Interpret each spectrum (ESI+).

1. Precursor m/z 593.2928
115.0868, 12 C5H11N2O+
136.0764, 8 C8H10NO+
141.1022, 72 C7H13N2O+
145.0975, 7 C6H13N2O2+
169.0972, 100 C8H13N2O2+
173.0918, 17 C7H13N2O3+
182.0808, 30 C9H12NO3+
226.1189, 10 C10H16N3O3+
240.1344, 27 C11H18N3O3+
252.1347, 19 C12H18N3O3+
265.1180, 23 C13H17N2O4+
270.1451, 60 C12H20N3O4+
283.1292, 45 C13H19N2O5+
311.1715, 10
336.1546, 14 C14H20N6O4+•
412.2187, 7
433.2073, 47 C18H31N3O9+•
451.2180, 84
-> Ion C27H41N6O9+, likely [M+H]+ of C27H40N6O9; structure open. Likely class: Polypeptides. Confidence 0.99. RT = 166 s.
Ranked candidates for C27H40N6O9 [M+H]+: CC(N)C(=O)NC(C)C(=O)N1CCCC1C(=O)NC(C)C(=O)NC(C(=O)NC(Cc1ccc(O)cc1)C(=O)O)C(C)O (in silico) (0.16) | not listed (0.84)

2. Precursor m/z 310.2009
86.0969, 2 C5H12N+
120.0812, 2 C8H10N+
124.0757, 2 C7H10NO+
124.1122, 30 C8H14N+
166.0866, 1 C9H12NO2+
184.1333, 5 C10H18NO2+
238.1074, 3 C12H16NO4+ (loss of C5H12)
265.1195, 2
265.1541, 1
266.2119, 3 C16H28NO2+ (loss of CO2)
274.1458, 1
282.2179, 3
292.1220, 2
292.1592, 2
292.1909, 4 C17H26NO3+ (loss of H2O)
293.1150, 2
293.1468, 4
310.2014, 100 C17H28NO4+ precursor
-> The ion is C17H28NO4+. Confidence 0.98. RT = 170 s

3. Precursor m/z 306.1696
96.0812, 11 C6H10N+
115.0869, 3
119.0861, 2 C9H11+
143.0862, 2 C11H11+
150.0915, 3 C9H12NO+
173.0597, 2 C11H9O2+
205.0865, 2 C12H13O3+
214.0865, 2
228.1382, 6 C15H18NO+ (loss of C2H6O3)
253.1071, 2
256.1330, 6 C16H18NO2+ (loss of CH6O2)
260.1649, 5 C16H22NO2+ (loss of CH2O2)
271.1174, 2
274.1438, 15 C16H20NO3+ (loss of CH4O)
288.1254, 3
288.1601, 14 C17H22NO3+ (loss of H2O)
288.1964, 2
306.1705, 100 C17H24NO4+ precursor
-> Ion C17H24NO4+, likely [M+H]+ of C17H23NO4; structure open. Confidence 0.86. RT = 217 s

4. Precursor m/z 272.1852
81.0704, 18 C6H9+
85.0653, 63 C5H9O+
87.0446, 100 C4H7O2+
99.0445, 32 C5H7O2+
107.0859, 16 C8H11+
111.0807, 21 C7H11O+
119.0857, 78 C9H11+
127.0754, 21 C7H11O2+
133.1012, 22 C10H13+
137.0960, 70 C9H13O+
161.1323, 22 C12H17+
189.1270, 16 C13H17O+ (loss of CH9NO3)
207.1379, 45 C13H19O2+ (loss of CH7NO2)
214.1437, 20 C11H20NO3+ (loss of C3H6O)
219.1232, 16
225.1484, 29 C13H21O3+ (loss of CH5NO)
254.1749, 21 C14H24NO3+ (loss of H2O)
272.1862, 42 C14H26NO4+ precursor
-> Best ion formula, uncertain: C14H26NO4+. Confidence 0.82. RT = 136 s

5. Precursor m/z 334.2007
95.0498, 1 C6H7O+
105.0702, 1 C8H9+
107.0856, 1 C8H11+
109.0650, 1 C7H9O+
120.0811, 3 C8H10N+
122.0600, 1 C7H8NO+
140.1434, 1 C9H18N+
176.1431, 1 C12H18N+
234.1494, 1 C14H20NO2+
236.1749, 2
254.1865, 1
270.1506, 1
293.1505, 2
316.1241, 2
316.1569, 2
316.1913, 3 C19H26NO3+ (loss of H2O)
317.1499, 2
334.2016, 100 C19H28NO4+ precursor
-> The ion is C19H28NO4+. Confidence 0.97. RT = 229 s

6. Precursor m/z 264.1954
93.0705, 1 C7H9+
98.0967, 3 C6H12N+
105.0702, 1 C8H9+
107.0858, 4 C8H11+
121.1013, 9 C9H13+
124.1122, 5 C8H14N+
126.0551, 2 C6H8NO2+
148.0753, 1 C9H10NO+
149.0964, 3 C10H13O+
167.1062, 2 C10H15O2+ (loss of C6H11N)
218.1167, 2
219.1133, 2
220.2057, 1 C15H26N+ (loss of CO2)
232.1458, 3 C15H20O2+•
246.1096, 3
246.1496, 3
246.1836, 2
264.1959, 100 C16H26NO2+ precursor
-> The ion is C16H26NO2+. Confidence 1.00. RT = 238 s

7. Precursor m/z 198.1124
120.0447, 5 C7H6NO+ (loss of C3H10O2)
122.0602, 5 C7H8NO+ (loss of C3H8O2)
123.0681, 6
138.0915, 5 C8H12NO+ (loss of C2H4O2)
151.0629, 18 C8H9NO2+•
166.0862, 100 C9H12NO2+ (loss of CH4O)
174.9854, 4
180.1027, 4 C10H14NO2+ (loss of H2O)
180.1380, 5
183.0823, 9
198.1131, 20 C10H16NO3+ precursor
-> The ion is C10H16NO3+. Confidence 1.00. RT = 127 s

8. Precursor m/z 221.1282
89.0599, 2
90.9771, 11
119.0857, 3 C9H11+
133.1012, 3 C10H13+ (loss of C2H4N2O2)
147.1164, 2 C11H15+ (loss of CH2N2O2)
161.0958, 5 C11H13O+ (loss of CH4N2O)
161.1320, 2
163.0870, 2 C9H11N2O+ (loss of C3H6O)
164.0943, 2 C9H12N2O+•
175.1090, 2
175.1244, 3
176.1066, 2 C11H14NO+ (loss of CH3NO)
193.1339, 4 C11H17N2O+ (loss of CO)
203.0813, 2
203.1188, 14 C12H15N2O+ (loss of H2O)
204.1017, 2 C12H14NO2+ (loss of NH3)
204.1377, 2
221.1285, 100 C12H17N2O2+ precursor
-> The ion is C12H17N2O2+. Confidence 0.98. RT = 141 s

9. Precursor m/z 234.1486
83.0861, 4 C6H11+
97.0652, 5 C6H9O+
98.0966, 2 C6H12N+
109.0650, 3 C7H9O+
110.0967, 9 C7H12N+
111.0809, 2 C7H11O+
137.0598, 3 C8H9O2+ (loss of C6H11N)
141.0545, 8
153.0909, 1 C9H13O2+ (loss of C5H7N)
174.0911, 1 C11H12NO+ (loss of C3H8O)
188.1069, 2 C12H14NO+ (loss of C2H6O)
189.1020, 3
190.1226, 1 C12H16NO+ (loss of C2H4O)
199.0966, 6
216.1015, 6
216.1379, 4 C14H18NO+ (loss of H2O)
216.1731, 3
234.1490, 100 C14H20NO2+ precursor
-> The ion is C14H20NO2+. Confidence 0.97. RT = 205 s

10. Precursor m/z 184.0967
110.0603, 8 C6H8NO+ (loss of C3H6O2)
122.0966, 4 C8H12N+ (loss of CH2O3)
124.0758, 100 C7H10NO+ (loss of C2H4O2)
138.0912, 24 C8H12NO+ (loss of CH2O2)
166.0860, 25 C9H12NO2+ (loss of H2O)
166.1225, 5
184.0968, 56 C9H14NO3+ precursor
-> The ion is C9H14NO3+. Confidence 1.00. RT = 236 s

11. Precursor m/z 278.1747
86.0969, 3 C5H12N+
100.0759, 1 C5H10NO+
119.0857, 1 C9H11+
120.0807, 6 C8H10N+
124.0758, 1 C7H10NO+
133.1010, 1 C10H13+
199.0965, 1
218.1182, 2 C13H16NO2+ (loss of C3H8O)
232.1337, 1 C14H18NO2+ (loss of C2H6O)
232.1701, 2 C15H22NO+ (loss of CH2O2)
233.1285, 3
233.1645, 2
242.1546, 1 C16H20NO+ (loss of 2 H2O)
260.0926, 2
260.1274, 5
260.1652, 4 C16H22NO2+ (loss of H2O)
261.1236, 3
278.1753, 100 C16H24NO3+ precursor
-> The ion is C16H24NO3+. Confidence 1.00. RT = 196 s

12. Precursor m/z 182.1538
79.0547, 4 C6H7+
81.0704, 62 C6H9+
84.0813, 3 C5H10N+ (loss of C6H10O)
91.0547, 15 C7H7+ (loss of C4H13NO)
93.0703, 9 C7H9+ (loss of C4H11NO)
95.0860, 4 C7H11+ (loss of C4H9NO)
105.0702, 5 C8H9+ (loss of C3H11NO)
107.0859, 5 C8H11+ (loss of C3H9NO)
109.1015, 4 C8H13+ (loss of C3H7NO)
123.1169, 49 C9H15+ (loss of C2H5NO)
133.1012, 40 C10H13+ (loss of CH7NO)
136.0757, 5
140.0706, 10
151.1117, 21 C10H15O+ (loss of CH5N)
154.0860, 6
164.0704, 7
164.1063, 5
182.1538, 100 C11H20NO+ precursor
-> The ion is C11H20NO+. Confidence 1.00. RT = 144 s

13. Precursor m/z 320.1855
86.0969, 2 C5H12N+
111.0812, 1 C7H11O+
119.0862, 1 C9H11+
202.1237, 1 C13H16NO+
230.1540, 9 C15H20NO+ (loss of C3H6O3)
240.1385, 1 C16H18NO+ (loss of C2H8O3)
246.1492, 13 C15H20NO2+ (loss of C3H6O2)
256.1354, 1
258.1479, 4
261.1214, 1
275.1392, 2
276.1631, 2
279.1357, 2
302.1136, 4
302.1452, 3
302.1737, 4
303.1345, 2
320.1863, 100 C18H26NO4+ precursor
-> The ion is C18H26NO4+. Confidence 0.98. RT = 166 s

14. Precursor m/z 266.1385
80.0501, 37 C5H6N+
94.0655, 6 C6H8N+
95.0860, 22 C7H11+
119.0857, 12 C9H11+
126.0550, 17 C6H8NO2+
131.0856, 5 C10H11+
145.1011, 11 C11H13+
152.0705, 13 C8H10NO2+
174.1271, 8 C12H16N+ (loss of C2H4O4)
177.0908, 6 C11H13O2+ (loss of C3H7NO2)
191.1067, 14 C12H15O2+ (loss of C2H5NO2)
192.1026, 6 C11H14NO2+ (loss of C3H6O2)
202.1224, 22 C13H16NO+ (loss of CH2O2 + H2O)
220.1330, 26 C13H18NO2+ (loss of CH2O2)
230.1167, 9
248.1275, 33
248.1646, 6
266.1394, 100 C14H20NO4+ precursor
-> The ion is C14H20NO4+. Confidence 0.99. RT = 218 s

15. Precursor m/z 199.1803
106.9922, 7
114.0915, 100 C6H12NO+ (loss of C5H11N)
125.0026, 10
131.1179, 61 C6H15N2O+ (loss of C5H8)
158.0027, 6
199.1800, 13 C11H23N2O+ precursor
-> Ion C11H23N2O+, likely [M+H]+ of C11H22N2O; structure open. Confidence 0.95. RT = 138 s.
Ranked candidates for C11H22N2O [M+H]+: CC(=O)NCCCCNC1CCCC1 (0.16) | not listed (0.84)

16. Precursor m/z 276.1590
86.0965, 1 C5H12N+
113.0599, 1 C6H9O2+
120.0808, 1 C8H10N+
126.0218, 1
136.0757, 1 C8H10NO+
202.1219, 1
214.1586, 1 C15H20N+ (loss of CH2O3)
216.1035, 1
216.1385, 1 C14H18NO+ (loss of C2H4O2)
223.1326, 1 C13H19O3+ (loss of C3H3N)
230.1550, 1 C15H20NO+ (loss of CH2O2)
231.1131, 1
240.1382, 1 C16H18NO+ (loss of 2 H2O)
258.1285, 1
258.1493, 6 C16H20NO2+ (loss of H2O)
258.1863, 1
259.1097, 1
276.1596, 100 C16H22NO3+ precursor
-> The ion is C16H22NO3+. Confidence 0.98. RT = 173 s

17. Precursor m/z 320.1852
86.0968, 1 C5H12N+
105.0704, 1 C8H9+
109.0653, 2 C7H9O+
116.0709, 2 C5H10NO2+
120.0809, 2 C8H10N+
173.0924, 2
176.1435, 4 C12H18N+
257.1508, 1
267.1218, 1
274.1807, 1 C17H24NO2+ (loss of CH2O2)
275.1386, 2
279.1297, 2
284.2232, 1
302.1096, 1
302.1468, 3
302.1765, 3 C18H24NO3+ (loss of H2O)
303.1331, 2
320.1860, 100 C18H26NO4+ precursor
-> The ion is C18H26NO4+. Confidence 0.93. RT = 191 s.
Ranked candidates for C18H25NO4 [M+H]+: Coronatine, CCC1C=C(C(=O)NC2(C(=O)O)CC2CC)C2CCC(=O)C2C1 (0.15) | not listed (0.85)

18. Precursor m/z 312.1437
80.0500, 15 C5H6N+
88.0398, 14 C3H6NO2+
95.0859, 21 C7H11+
126.0549, 11 C6H8NO2+
133.1012, 17 C10H13+
152.0704, 13 C8H10NO2+
161.0959, 29 C11H13O+
175.1115, 16 C12H15O+
191.1064, 9 C12H15O2+
193.1222, 24 C12H17O2+
202.1225, 16 C13H16NO+
203.1065, 15 C13H15O2+
220.1329, 24 C13H18NO2+ (loss of C2H4O4)
230.1175, 10 C14H16NO2+ (loss of CH6O4)
248.1279, 30 C14H18NO3+ (loss of CH2O2 + H2O)
266.1385, 100 C14H20NO4+ (loss of CH2O2)
294.1330, 15
312.1437, 100 C15H22NO6+ precursor
-> Putatively 3-Pyrrolidineacetic acid, 2-carboxy-4-[(1Z,3E,5R)-5-carboxy-1-methyl-1,3-hexadien-1-yl]-, (2S,3S,4S)- (C15H21NO6, [M+H]+): CC(=CC=CC(C)C(=O)O)C1CNC(C(=O)O)C1CC(=O)O. RT = 195 s

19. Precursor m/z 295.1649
84.0450, 18 C4H6NO+
84.0813, 11 C5H10N+
120.0809, 90 C8H10N+
150.0773, 10 C5H12NO4+
162.1146, 7
166.0862, 46 C9H12NO2+
186.0913, 11 C12H12NO+
189.1028, 27 C11H13N2O+
221.1292, 20 C12H17N2O2+ (loss of C3H6O2)
231.1137, 23 C13H15N2O2+ (loss of C2H8O2)
232.0969, 10 C13H14NO3+ (loss of C2H9NO)
250.1428, 14
263.1389, 60 C14H19N2O3+ (loss of CH4O)
277.1183, 12
277.1534, 10
278.1025, 12
278.1397, 7 C15H20NO4+ (loss of NH3)
295.1667, 100 C15H23N2O4+ precursor
-> Ion C15H23N2O4+, likely [M+H]+ of C15H22N2O4; structure open. Confidence 0.77. RT = 182 s

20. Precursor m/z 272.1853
86.0605, 6 C4H8NO+
87.0446, 8 C4H7O2+
98.0604, 11 C5H8NO+
101.0601, 21 C5H9O2+
104.0710, 8 C4H10NO2+
140.1069, 17 C8H14NO+
168.1017, 16 C9H14NO2+
204.1230, 100 C9H18NO4+ (loss of C5H8)
237.1123, 7
255.1213, 6
272.1862, 37 C14H26NO4+ precursor
-> Best ion formula, uncertain: C14H26NO4+. Confidence 0.80. RT = 202 s

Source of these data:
Source given for the study: environmental samples
Instrument: Q Exactive
Preparation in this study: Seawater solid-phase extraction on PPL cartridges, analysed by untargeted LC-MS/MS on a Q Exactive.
Material: coastal sea water DOM
Extract: PPL solid-phase extraction
Dataset: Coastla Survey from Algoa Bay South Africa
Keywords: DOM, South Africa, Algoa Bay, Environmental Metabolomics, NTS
